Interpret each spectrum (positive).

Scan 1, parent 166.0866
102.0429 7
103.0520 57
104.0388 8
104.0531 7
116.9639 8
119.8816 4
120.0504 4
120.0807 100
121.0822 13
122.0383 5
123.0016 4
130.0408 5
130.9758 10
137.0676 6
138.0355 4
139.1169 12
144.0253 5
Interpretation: Ion C9H12NO2+, likely [M+H]+ of C9H11NO2; structure open. (p = 0.94). tR 0.5 min.
Chance of each structure for C9H11NO2 [M+H]+: Phenylalanine, NC(Cc1ccccc1)C(=O)O: 0.23; other: 0.77
Peak assignments: 120.0807: C8H10N+ loss of CH2O2

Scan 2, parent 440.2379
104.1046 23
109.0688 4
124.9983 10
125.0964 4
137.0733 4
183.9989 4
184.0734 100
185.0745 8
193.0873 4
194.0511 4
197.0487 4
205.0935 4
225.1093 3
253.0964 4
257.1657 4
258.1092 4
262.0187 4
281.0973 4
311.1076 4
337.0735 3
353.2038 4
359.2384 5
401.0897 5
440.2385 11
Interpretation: Lipid PC 11:0 (C19H38NO8P, [M+H]+); chains and positions are not fixed. (p = 0.92). tR 3.4 min.
Peak assignments: 440.2385: C19H39NO8P+ (precursor); 258.1092: C8H21NO6P+ loss of C11H18O2; 125.0964: C8H13O+; 124.9983: C2H6O4P+

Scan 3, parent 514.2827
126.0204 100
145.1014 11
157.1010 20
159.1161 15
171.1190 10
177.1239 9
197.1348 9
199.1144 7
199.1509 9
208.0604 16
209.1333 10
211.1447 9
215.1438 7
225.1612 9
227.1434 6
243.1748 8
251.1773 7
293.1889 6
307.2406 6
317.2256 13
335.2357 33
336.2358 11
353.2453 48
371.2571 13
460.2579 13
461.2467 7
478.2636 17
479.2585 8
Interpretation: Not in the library, but it fragments like taurohyocholic acid (CC(CCC(=O)NCCS(=O)(=O)O)C1CCC2C3C(O)C(O)C4CC(O)CCC4(C)C3CCC12C) offset by -2.0157 = -H2. That gives C26H43NO7S ([M+H]+). The link is tentative. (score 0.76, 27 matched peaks). tR 3.6 min.
Peak assignments: 478.2636: C26H40NO5S+ loss of 2 H2O; 353.2453: C24H33O2+ loss of C2H11NO5S; 335.2357: C24H31O+ loss of C2H13NO6S; 307.2406: C23H31+; 225.1612: C17H21+; 208.0604: C10H10NO4+; 199.1509: C12H23S+; 197.1348: C12H21S+; 171.1190: C10H19S+; 159.1161: C12H15+; 157.1010: C12H13+; 145.1014: C11H13+; 126.0204: C2H8NO3S+

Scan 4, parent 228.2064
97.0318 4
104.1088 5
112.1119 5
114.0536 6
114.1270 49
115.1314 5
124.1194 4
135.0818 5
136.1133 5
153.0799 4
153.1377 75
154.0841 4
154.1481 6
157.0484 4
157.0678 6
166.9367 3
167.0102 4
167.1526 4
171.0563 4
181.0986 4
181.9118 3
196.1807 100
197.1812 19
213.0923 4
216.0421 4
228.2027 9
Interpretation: Ion C12H26N3O+, likely [M+H]+ of C12H25N3O; structure open. (p = 0.92). tR 4.1 min.
Chance of each structure for C12H25N3O [M+H]+: CN=C(NCCOC)N1CC(C)CC(C)C1: 0.44; other: 0.56
Peak assignments: 196.1807: C11H22N3+ loss of CH4O; 153.1377: C9H17N2+ loss of C3H9NO; 114.1270: C7H16N+ loss of C5H10N2O; 112.1119: C7H14N+ loss of C5H12N2O

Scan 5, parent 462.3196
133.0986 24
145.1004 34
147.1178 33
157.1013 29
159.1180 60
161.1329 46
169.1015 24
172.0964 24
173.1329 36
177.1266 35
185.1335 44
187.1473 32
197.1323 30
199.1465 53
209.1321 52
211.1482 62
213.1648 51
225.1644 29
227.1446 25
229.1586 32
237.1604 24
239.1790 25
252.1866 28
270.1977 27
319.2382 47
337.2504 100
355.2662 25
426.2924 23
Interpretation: Ion formula C27H44NO5+; adduct and structure open. (p = 0.96). tR 4.3 min.
Peak assignments: 337.2504: C24H33O+ loss of C3H11NO4; 319.2382: C24H31+ loss of C3H13NO5; 239.1790: C18H23+; 229.1586: C16H21O+; 225.1644: C17H21+; 213.1648: C16H21+; 211.1482: C16H19+; 209.1321: C16H17+; 199.1465: C15H19+; 197.1323: C15H17+; 187.1473: C14H19+; 177.1266: C12H17O+; 173.1329: C13H17+; 172.0964: C8H14NO3+; 169.1015: C13H13+; 161.1329: C12H17+; 157.1013: C12H13+; 145.1004: C11H13+

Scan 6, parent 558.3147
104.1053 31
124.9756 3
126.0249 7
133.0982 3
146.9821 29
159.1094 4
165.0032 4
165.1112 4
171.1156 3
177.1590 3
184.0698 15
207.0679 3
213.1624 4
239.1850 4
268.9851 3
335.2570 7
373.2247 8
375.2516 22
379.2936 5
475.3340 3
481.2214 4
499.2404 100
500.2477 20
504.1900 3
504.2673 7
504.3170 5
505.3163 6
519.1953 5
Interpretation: Lipid PC 18:1 (C26H50NO8P, [M+Na]+); chains and positions are not fixed. (p = 0.90). tR 5.0 min.
Peak assignments: 499.2404: C23H41NaO8P+ loss of C3H9N; 104.1053: C5H14NO+

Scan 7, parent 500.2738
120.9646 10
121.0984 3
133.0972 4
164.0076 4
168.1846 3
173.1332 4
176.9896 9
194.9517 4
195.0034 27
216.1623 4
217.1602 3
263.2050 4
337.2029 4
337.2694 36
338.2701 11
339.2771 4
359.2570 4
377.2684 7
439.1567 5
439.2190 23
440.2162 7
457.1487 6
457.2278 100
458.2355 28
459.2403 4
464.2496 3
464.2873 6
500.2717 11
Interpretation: Ion C23H44NNaO7P+, likely [M+Na]+ of C23H44NO7P; structure open. (p = 0.96). tR 5.7 min.
Peak assignments: 500.2717: C23H44NNaO7P+ (precursor); 457.2278: C21H39NaO7P+ loss of C2H5N; 440.2162: C20H36NNaO6P+ loss of C3H8O; 439.2190: C21H37NaO6P+ loss of C2H7NO

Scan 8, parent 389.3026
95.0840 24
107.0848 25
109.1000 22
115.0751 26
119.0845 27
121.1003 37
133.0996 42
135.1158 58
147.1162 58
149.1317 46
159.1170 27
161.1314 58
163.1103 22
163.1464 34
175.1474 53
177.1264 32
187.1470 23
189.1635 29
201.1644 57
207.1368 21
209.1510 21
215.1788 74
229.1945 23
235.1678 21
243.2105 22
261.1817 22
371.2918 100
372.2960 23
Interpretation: Ion formula C25H41O3+; adduct and structure open. Class: Steroids and steroid derivatives. (p = 1.00). tR 6.5 min.
Chance of each structure for C25H42O4 [M+H-H2O]+: Methyl Deoxycholate, COC(=O)CCC(C)C1CCC2C3CCC4CC(O)CCC4(C)C3CC(O)C12C: 0.23; COC1CCC2(C)C(CCC3C2CC(O)C2(C)C(C(C)CCC(=O)O)CCC32)C1: 0.03; other: 0.74
Peak assignments: 371.2918: C25H39O2+ loss of H2O; 261.1817: C17H25O2+ loss of C8H16O; 243.2105: C18H27+ loss of C7H14O3; 235.1678: C15H23O2+ loss of C10H18O; 229.1945: C17H25+ loss of C8H16O3; 215.1788: C16H23+ loss of C9H18O3; 209.1510: C13H21O2+ loss of C12H20O; 207.1368: C13H19O2+ loss of C12H22O; 201.1644: C15H21+ loss of C10H20O3; 189.1635: C14H21+; 187.1470: C14H19+; 177.1264: C12H17O+; 175.1474: C13H19+; 163.1464: C12H19+; 163.1103: C11H15O+; 161.1314: C12H17+; 159.1170: C12H15+; 149.1317: C11H17+; 147.1162: C11H15+; 135.1158: C10H15+; 133.0996: C10H13+; 121.1003: C9H13+; 119.0845: C9H11+; 115.0751: C6H11O2+; 109.1000: C8H13+; 107.0848: C8H11+; 95.0840: C7H11+

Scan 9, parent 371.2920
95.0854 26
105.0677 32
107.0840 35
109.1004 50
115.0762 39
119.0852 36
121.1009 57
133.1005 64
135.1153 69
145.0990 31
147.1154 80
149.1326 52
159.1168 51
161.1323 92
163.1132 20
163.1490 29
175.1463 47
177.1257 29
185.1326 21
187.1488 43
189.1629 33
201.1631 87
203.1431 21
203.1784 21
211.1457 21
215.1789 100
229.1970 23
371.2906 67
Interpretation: Ion formula C25H39O2+; adduct and structure open. Class: Steroids and steroid derivatives. (p = 1.00). tR 6.5 min.
Peak assignments: 371.2906: C25H39O2+ (precursor); 215.1789: C16H23+ loss of C9H16O2; 211.1457: C16H19+ loss of C9H20O2; 203.1784: C15H23+ loss of C10H16O2; 203.1431: C14H19O+ loss of C11H20O; 201.1631: C15H21+ loss of C10H18O2; 189.1629: C14H21+ loss of C11H18O2; 187.1488: C14H19+ loss of C11H20O2; 185.1326: C14H17+ loss of C11H22O2; 177.1257: C12H17O+ loss of C13H22O; 175.1463: C13H19+ loss of C12H20O2; 161.1323: C12H17+; 159.1168: C12H15+; 149.1326: C11H17+; 147.1154: C11H15+; 135.1153: C10H15+; 133.1005: C10H13+; 121.1009: C9H13+; 119.0852: C9H11+; 115.0762: C6H11O2+; 109.1004: C8H13+; 107.0840: C8H11+; 95.0854: C7H11+

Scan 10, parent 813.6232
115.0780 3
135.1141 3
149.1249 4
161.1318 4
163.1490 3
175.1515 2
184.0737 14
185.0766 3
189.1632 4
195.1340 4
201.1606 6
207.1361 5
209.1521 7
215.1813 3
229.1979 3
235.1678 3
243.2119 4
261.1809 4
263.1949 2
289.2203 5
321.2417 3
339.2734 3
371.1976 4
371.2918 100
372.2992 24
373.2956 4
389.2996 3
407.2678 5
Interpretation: Ion formula C50H85O8+; adduct and structure open. Class: Steroids and steroid derivatives. (p = 1.00). tR 6.5 min.
Chance of each structure for C25H42O4 [2M+H]+: COC(=O)CCC(C)C1CCC2C3C(O)CC4CC(O)CCC4(C)C3CCC12C: 0.30; Methyl Deoxycholate, COC(=O)CCC(C)C1CCC2C3CCC4CC(O)CCC4(C)C3CC(O)C12C: 0.08; COC(=O)CCC(C)C1CCC2C3CC(O)C4CC(O)CCC4(C)C3CCC12C: 0.06; COC(=O)CCC(C)C1CCC2C3CCC4CC(O)CCC4(C)C3C(O)CC12C: 0.04; other: 0.52
Peak assignments: 371.2918: C25H39O2+; 209.1521: C13H21O2+; 207.1361: C13H19O2+; 189.1632: C14H21+

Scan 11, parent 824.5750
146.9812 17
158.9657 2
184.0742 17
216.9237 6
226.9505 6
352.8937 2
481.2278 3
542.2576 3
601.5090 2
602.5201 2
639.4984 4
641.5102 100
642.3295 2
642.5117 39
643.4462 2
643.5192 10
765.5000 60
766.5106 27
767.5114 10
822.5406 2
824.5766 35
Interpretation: Lipid PC 38:5;O (C46H82NO9P, [M+H]+); chains and positions are not fixed. (p = 0.91). tR 12.2 min.
Peak assignments: 824.5766: C46H83NO9P+ (precursor); 765.5000: C43H74O9P+ loss of C3H9N; 643.5192: C41H72O3P+ loss of C5H11NO6

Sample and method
Source given for the study: animalia
MS platform: maXis
Preparation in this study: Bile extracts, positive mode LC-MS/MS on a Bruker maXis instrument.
Material: bile
Method: positive mode LC-MS/MS, maXis
Data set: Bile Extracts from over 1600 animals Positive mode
